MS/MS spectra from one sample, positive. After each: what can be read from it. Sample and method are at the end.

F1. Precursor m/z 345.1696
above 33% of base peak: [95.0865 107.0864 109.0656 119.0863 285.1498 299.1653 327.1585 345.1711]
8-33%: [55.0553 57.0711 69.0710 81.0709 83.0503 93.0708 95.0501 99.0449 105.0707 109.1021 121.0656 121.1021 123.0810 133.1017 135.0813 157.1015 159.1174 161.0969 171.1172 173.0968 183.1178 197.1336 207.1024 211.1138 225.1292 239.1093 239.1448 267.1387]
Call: Composition C20H25O5+; not identified further. Confidence 1.00. RT = 488 s.
Peak formulas, by exact mass: m/z 55.0553 C4H7+; m/z 57.0711 C4H9+; m/z 69.0710 C5H9+; m/z 81.0709 C6H9+; m/z 83.0503 C5H7O+; m/z 93.0708 C7H9+; m/z 95.0501 C6H7O+; m/z 95.0865 C7H11+; m/z 99.0449 C5H7O2+; m/z 105.0707 C8H9+; m/z 107.0864 C8H11+; m/z 109.0656 C7H9O+; m/z 109.1021 C8H13+; m/z 119.0863 C9H11+; m/z 121.0656 C8H9O+; m/z 157.1015 C12H13+; m/z 159.1174 C12H15+; m/z 161.0969 C11H13O+; m/z 171.1172 C13H15+; m/z 173.0968 C12H13O+; m/z 183.1178 C14H15+; m/z 197.1336 C15H17+; m/z 207.1024 C12H15O3+; m/z 211.1138 C15H15O+; m/z 225.1292 C16H17O+; m/z 239.1093 C16H15O2+; m/z 239.1448 C17H19O+; m/z 285.1498 C18H21O3+; m/z 299.1653 C19H23O3+; m/z 345.1711 precursor

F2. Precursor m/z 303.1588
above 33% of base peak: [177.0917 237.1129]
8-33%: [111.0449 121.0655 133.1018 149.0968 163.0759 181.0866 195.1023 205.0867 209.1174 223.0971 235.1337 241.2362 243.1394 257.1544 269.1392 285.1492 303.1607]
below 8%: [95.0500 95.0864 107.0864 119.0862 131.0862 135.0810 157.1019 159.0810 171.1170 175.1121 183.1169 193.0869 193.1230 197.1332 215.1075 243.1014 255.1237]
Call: Composition C18H23O4+; not identified further. Confidence 0.99. RT = 494 s.
Peak formulas, by exact mass: m/z 95.0500 C6H7O+; m/z 95.0864 C7H11+; m/z 107.0864 C8H11+; m/z 111.0449 C6H7O2+; m/z 119.0862 C9H11+; m/z 121.0655 C8H9O+; m/z 131.0862 C10H11+; m/z 149.0968 C10H13O+; m/z 157.1019 C12H13+; m/z 159.0810 C11H11O+; m/z 163.0759 C10H11O2+; m/z 175.1121 C12H15O+; m/z 177.0917 C11H13O2+; m/z 181.0866 C10H13O3+; m/z 193.0869 C11H13O3+; m/z 193.1230 C12H17O2+; m/z 195.1023 C11H15O3+; m/z 197.1332 C15H17+; m/z 205.0867 C12H13O3+; m/z 215.1075 C14H15O2+; m/z 223.0971 C12H15O4+; m/z 235.1337 C14H19O3+; m/z 237.1129 C13H17O4+; m/z 243.1394 C16H19O2+; m/z 303.1607 precursor

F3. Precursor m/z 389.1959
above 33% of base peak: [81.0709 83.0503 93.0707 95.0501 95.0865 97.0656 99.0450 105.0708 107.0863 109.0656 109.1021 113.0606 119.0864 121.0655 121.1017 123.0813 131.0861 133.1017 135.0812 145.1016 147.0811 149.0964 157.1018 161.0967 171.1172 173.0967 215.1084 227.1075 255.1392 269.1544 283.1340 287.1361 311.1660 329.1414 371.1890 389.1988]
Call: Composition C22H29O6+; not identified further. Confidence 1.00. RT = 503 s.
Peak formulas, by exact mass: m/z 81.0709 C6H9+; m/z 83.0503 C5H7O+; m/z 93.0707 C7H9+; m/z 95.0501 C6H7O+; m/z 95.0865 C7H11+; m/z 97.0656 C6H9O+; m/z 99.0450 C5H7O2+; m/z 105.0708 C8H9+; m/z 107.0863 C8H11+; m/z 109.0656 C7H9O+; m/z 109.1021 C8H13+; m/z 113.0606 C6H9O2+; m/z 119.0864 C9H11+; m/z 121.0655 C8H9O+; m/z 131.0861 C10H11+; m/z 147.0811 C10H11O+; m/z 149.0964 C10H13O+; m/z 157.1018 C12H13+; m/z 161.0967 C11H13O+; m/z 171.1172 C13H15+; m/z 173.0967 C12H13O+; m/z 215.1084 C14H15O2+; m/z 227.1075 C15H15O2+; m/z 255.1392 C17H19O2+; m/z 283.1340 C18H19O3+; m/z 311.1660 C20H23O3+; m/z 329.1414 C19H21O5+; m/z 371.1890 C22H27O5+; m/z 389.1988 precursor

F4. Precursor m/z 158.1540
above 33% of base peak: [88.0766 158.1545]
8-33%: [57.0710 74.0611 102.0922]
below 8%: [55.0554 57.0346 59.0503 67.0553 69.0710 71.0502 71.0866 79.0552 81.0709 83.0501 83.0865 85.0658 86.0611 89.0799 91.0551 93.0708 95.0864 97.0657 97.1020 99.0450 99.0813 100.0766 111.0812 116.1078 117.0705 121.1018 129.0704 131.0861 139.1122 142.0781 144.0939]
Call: Ion C9H20NO+, likely [M+H]+ of C9H19NO; structure open. Confidence 0.94. RT = 507 s.
Candidates for C9H19NO [M+H]+, with the chance of each: 32% Nonanamide, CCCCCCCCC(N)=O; 68% none of these
Peak formulas, by exact mass: m/z 55.0554 C4H7+; m/z 57.0710 C4H9+; m/z 67.0553 C5H7+; m/z 69.0710 C5H9+; m/z 71.0502 C4H7O+; m/z 71.0866 C5H11+; m/z 74.0611 C3H8NO+; m/z 81.0709 C6H9+; m/z 88.0766 C4H10NO+; m/z 95.0864 C7H11+; m/z 97.1020 C7H13+; m/z 100.0766 C5H10NO+; m/z 102.0922 C5H12NO+; m/z 116.1078 C6H14NO+; m/z 158.1545 precursor

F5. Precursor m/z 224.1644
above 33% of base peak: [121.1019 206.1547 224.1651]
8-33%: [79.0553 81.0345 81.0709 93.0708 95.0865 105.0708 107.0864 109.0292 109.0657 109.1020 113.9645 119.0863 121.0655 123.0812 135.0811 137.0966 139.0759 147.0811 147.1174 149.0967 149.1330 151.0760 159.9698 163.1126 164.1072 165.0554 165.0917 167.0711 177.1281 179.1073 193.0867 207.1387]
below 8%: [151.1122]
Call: Composition C13H22NO2+; not identified further. Confidence 1.00. RT = 512 s.
Peak formulas, by exact mass: m/z 79.0553 C6H7+; m/z 81.0345 C5H5O+; m/z 81.0709 C6H9+; m/z 93.0708 C7H9+; m/z 95.0865 C7H11+; m/z 105.0708 C8H9+; m/z 107.0864 C8H11+; m/z 109.0292 C6H5O2+; m/z 109.0657 C7H9O+; m/z 109.1020 C8H13+; m/z 119.0863 C9H11+; m/z 121.0655 C8H9O+; m/z 137.0966 C9H13O+; m/z 139.0759 C8H11O2+; m/z 147.0811 C10H11O+; m/z 147.1174 C11H15+; m/z 149.0967 C10H13O+; m/z 149.1330 C11H17+; m/z 151.0760 C9H11O2+; m/z 151.1122 C10H15O+; m/z 163.1126 C11H15O+; m/z 164.1072 C10H14NO+; m/z 165.0917 C10H13O2+; m/z 177.1281 C12H17O+; m/z 179.1073 C11H15O2+; m/z 206.1547 C13H20NO+; m/z 207.1387 C13H19O2+; m/z 224.1651 precursor

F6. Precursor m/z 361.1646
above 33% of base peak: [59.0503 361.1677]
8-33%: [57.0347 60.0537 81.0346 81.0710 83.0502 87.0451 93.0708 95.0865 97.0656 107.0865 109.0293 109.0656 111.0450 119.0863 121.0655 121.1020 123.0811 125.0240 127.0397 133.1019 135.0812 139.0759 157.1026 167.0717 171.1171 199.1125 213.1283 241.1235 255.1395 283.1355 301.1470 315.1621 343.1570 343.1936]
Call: Ion C20H25O6+, likely [M+H]+ of C20H24O6; structure open. Confidence 0.93. RT = 515 s.
Peak formulas, by exact mass: m/z 57.0347 C3H5O+; m/z 59.0503 C3H7O+; m/z 81.0346 C5H5O+; m/z 81.0710 C6H9+; m/z 83.0502 C5H7O+; m/z 87.0451 C4H7O2+; m/z 93.0708 C7H9+; m/z 95.0865 C7H11+; m/z 97.0656 C6H9O+; m/z 107.0865 C8H11+; m/z 109.0293 C6H5O2+; m/z 109.0656 C7H9O+; m/z 111.0450 C6H7O2+; m/z 119.0863 C9H11+; m/z 121.0655 C8H9O+; m/z 125.0240 C6H5O3+; m/z 127.0397 C6H7O3+; m/z 139.0759 C8H11O2+; m/z 157.1026 C12H13+; m/z 167.0717 C9H11O3+; m/z 171.1171 C13H15+; m/z 199.1125 C14H15O+; m/z 213.1283 C15H17O+; m/z 241.1235 C16H17O2+; m/z 255.1395 C17H19O2+; m/z 283.1355 C18H19O3+; m/z 315.1621 C19H23O4+; m/z 343.1570 C20H23O5+; m/z 361.1677 precursor

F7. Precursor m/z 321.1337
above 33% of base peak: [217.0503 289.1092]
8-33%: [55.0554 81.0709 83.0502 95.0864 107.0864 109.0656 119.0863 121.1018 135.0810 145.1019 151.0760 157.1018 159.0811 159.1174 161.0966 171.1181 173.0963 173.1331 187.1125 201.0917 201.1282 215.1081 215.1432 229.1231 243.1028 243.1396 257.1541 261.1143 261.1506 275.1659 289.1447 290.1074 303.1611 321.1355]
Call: Ion C17H21O6+, likely [M+H]+ of C17H20O6; structure open. Confidence 0.94. RT = 516 s.
Peak formulas, by exact mass: m/z 55.0554 C4H7+; m/z 81.0709 C6H9+; m/z 83.0502 C5H7O+; m/z 95.0864 C7H11+; m/z 107.0864 C8H11+; m/z 109.0656 C7H9O+; m/z 119.0863 C9H11+; m/z 151.0760 C9H11O2+; m/z 157.1018 C12H13+; m/z 159.0811 C11H11O+; m/z 159.1174 C12H15+; m/z 161.0966 C11H13O+; m/z 171.1181 C13H15+; m/z 173.0963 C12H13O+; m/z 173.1331 C13H17+; m/z 187.1125 C13H15O+; m/z 201.0917 C13H13O2+; m/z 201.1282 C14H17O+; m/z 215.1081 C14H15O2+; m/z 217.0503 C12H9O4+; m/z 229.1231 C15H17O2+; m/z 243.1028 C15H15O3+; m/z 243.1396 C16H19O2+; m/z 261.1143 C15H17O4+; m/z 289.1092 C16H17O5+; m/z 321.1355 precursor

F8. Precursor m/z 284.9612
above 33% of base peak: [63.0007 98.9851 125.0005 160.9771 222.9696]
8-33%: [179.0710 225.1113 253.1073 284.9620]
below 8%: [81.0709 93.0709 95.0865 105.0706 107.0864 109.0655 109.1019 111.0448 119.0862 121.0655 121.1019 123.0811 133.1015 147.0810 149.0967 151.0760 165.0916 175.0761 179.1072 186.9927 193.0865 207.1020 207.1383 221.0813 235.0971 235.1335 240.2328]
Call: C6H12Cl3O4P, seen as [M+H]+. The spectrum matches Tris(2-chloroethyl) phosphate, O=P(OCCCl)(OCCCl)OCCCl (MSI level 2). Stereochemistry is not determined. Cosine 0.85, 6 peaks. RT = 519 s.
Peak formulas, by exact mass: m/z 222.9696 C4H10Cl2O4P+ from *OP(=O)(OCCCl)OCCCl; m/z 284.9620 precursor

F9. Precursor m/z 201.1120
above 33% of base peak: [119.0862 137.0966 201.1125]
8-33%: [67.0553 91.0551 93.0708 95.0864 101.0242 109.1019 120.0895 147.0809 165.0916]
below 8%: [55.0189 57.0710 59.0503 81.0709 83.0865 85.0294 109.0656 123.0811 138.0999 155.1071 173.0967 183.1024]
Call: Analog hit: Hydroxysebacic acid | O=C(O)CCCCCCC(O)CC(=O)O | [M+H]+ | delta -18.0106 | -H2O. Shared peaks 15, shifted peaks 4. Ion formula C10H17O4+. Most simply water lost: an anhydro form, or an in-source dehydration ion of the same compound, position undetermined. The link is tentative. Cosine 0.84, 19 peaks. RT = 521 s.
Peak formulas, by exact mass: m/z 55.0189 C3H3O+; m/z 67.0553 C5H7+; m/z 91.0551 C7H7+; m/z 93.0708 C7H9+; m/z 95.0864 C7H11+; m/z 101.0242 C4H5O3+; m/z 109.1019 C8H13+; m/z 119.0862 C9H11+; m/z 137.0966 C9H13O+; m/z 147.0809 C10H11O+; m/z 155.1071 C9H15O2+; m/z 165.0916 C10H13O2+; m/z 183.1024 C10H15O3+; m/z 201.1125 precursor

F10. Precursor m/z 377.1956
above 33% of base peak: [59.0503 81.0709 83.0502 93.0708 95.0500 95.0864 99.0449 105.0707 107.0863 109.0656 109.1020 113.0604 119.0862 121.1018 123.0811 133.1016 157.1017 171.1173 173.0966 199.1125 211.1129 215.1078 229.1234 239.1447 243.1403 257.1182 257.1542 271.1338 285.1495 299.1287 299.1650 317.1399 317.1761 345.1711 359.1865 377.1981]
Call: Composition C21H29O6+; not identified further. Confidence 1.00. RT = 529 s.
Peak formulas, by exact mass: m/z 59.0503 C3H7O+; m/z 81.0709 C6H9+; m/z 83.0502 C5H7O+; m/z 93.0708 C7H9+; m/z 95.0500 C6H7O+; m/z 95.0864 C7H11+; m/z 99.0449 C5H7O2+; m/z 105.0707 C8H9+; m/z 107.0863 C8H11+; m/z 109.0656 C7H9O+; m/z 109.1020 C8H13+; m/z 113.0604 C6H9O2+; m/z 119.0862 C9H11+; m/z 157.1017 C12H13+; m/z 171.1173 C13H15+; m/z 173.0966 C12H13O+; m/z 199.1125 C14H15O+; m/z 211.1129 C15H15O+; m/z 215.1078 C14H15O2+; m/z 229.1234 C15H17O2+; m/z 239.1447 C17H19O+; m/z 243.1403 C16H19O2+; m/z 257.1182 C16H17O3+; m/z 271.1338 C17H19O3+; m/z 317.1399 C18H21O5+; m/z 317.1761 C19H25O4+; m/z 345.1711 C20H25O5+; m/z 377.1981 precursor

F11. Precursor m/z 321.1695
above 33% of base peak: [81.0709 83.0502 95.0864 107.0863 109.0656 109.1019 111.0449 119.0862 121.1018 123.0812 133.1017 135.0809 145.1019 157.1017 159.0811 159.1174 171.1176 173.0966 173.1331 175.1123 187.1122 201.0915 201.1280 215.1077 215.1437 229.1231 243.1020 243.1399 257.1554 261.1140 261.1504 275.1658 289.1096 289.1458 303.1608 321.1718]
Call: Composition C18H25O5+; not identified further. Confidence 0.99. RT = 531 s.
Peak formulas, by exact mass: m/z 81.0709 C6H9+; m/z 83.0502 C5H7O+; m/z 95.0864 C7H11+; m/z 107.0863 C8H11+; m/z 109.0656 C7H9O+; m/z 109.1019 C8H13+; m/z 111.0449 C6H7O2+; m/z 119.0862 C9H11+; m/z 157.1017 C12H13+; m/z 159.0811 C11H11O+; m/z 159.1174 C12H15+; m/z 171.1176 C13H15+; m/z 173.0966 C12H13O+; m/z 173.1331 C13H17+; m/z 175.1123 C12H15O+; m/z 187.1122 C13H15O+; m/z 201.0915 C13H13O2+; m/z 201.1280 C14H17O+; m/z 215.1077 C14H15O2+; m/z 215.1437 C15H19O+; m/z 229.1231 C15H17O2+; m/z 243.1399 C16H19O2+; m/z 257.1554 C17H21O2+; m/z 261.1140 C15H17O4+; m/z 261.1504 C16H21O3+; m/z 275.1658 C17H23O3+; m/z 289.1458 C17H21O4+; m/z 303.1608 C18H23O4+; m/z 321.1718 precursor

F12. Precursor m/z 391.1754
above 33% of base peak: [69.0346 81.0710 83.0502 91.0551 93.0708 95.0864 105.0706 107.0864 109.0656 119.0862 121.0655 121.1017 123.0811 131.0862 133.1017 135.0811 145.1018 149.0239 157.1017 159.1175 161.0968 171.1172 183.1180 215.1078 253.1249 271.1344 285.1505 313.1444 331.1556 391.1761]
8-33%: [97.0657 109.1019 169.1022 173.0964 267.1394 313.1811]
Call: Ion C21H27O7+, likely [M+H]+ of C21H26O7; structure open. Confidence 0.91. RT = 534 s.
Peak formulas, by exact mass: m/z 69.0346 C4H5O+; m/z 81.0710 C6H9+; m/z 83.0502 C5H7O+; m/z 91.0551 C7H7+; m/z 93.0708 C7H9+; m/z 95.0864 C7H11+; m/z 97.0657 C6H9O+; m/z 105.0706 C8H9+; m/z 107.0864 C8H11+; m/z 109.0656 C7H9O+; m/z 109.1019 C8H13+; m/z 119.0862 C9H11+; m/z 121.0655 C8H9O+; m/z 131.0862 C10H11+; m/z 149.0239 C8H5O3+; m/z 157.1017 C12H13+; m/z 159.1175 C12H15+; m/z 161.0968 C11H13O+; m/z 169.1022 C13H13+; m/z 171.1172 C13H15+; m/z 173.0964 C12H13O+; m/z 183.1180 C14H15+; m/z 215.1078 C14H15O2+; m/z 253.1249 C17H17O2+; m/z 267.1394 C18H19O2+; m/z 271.1344 C17H19O3+; m/z 285.1505 C18H21O3+; m/z 313.1811 C20H25O3+; m/z 331.1556 C19H23O5+; m/z 391.1761 precursor

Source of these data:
Source given for the study: environmental samples
This injection: extract: PPL solid-phase extraction; method: laboratory 12; material: algae extract 5% in marine DOM
Study: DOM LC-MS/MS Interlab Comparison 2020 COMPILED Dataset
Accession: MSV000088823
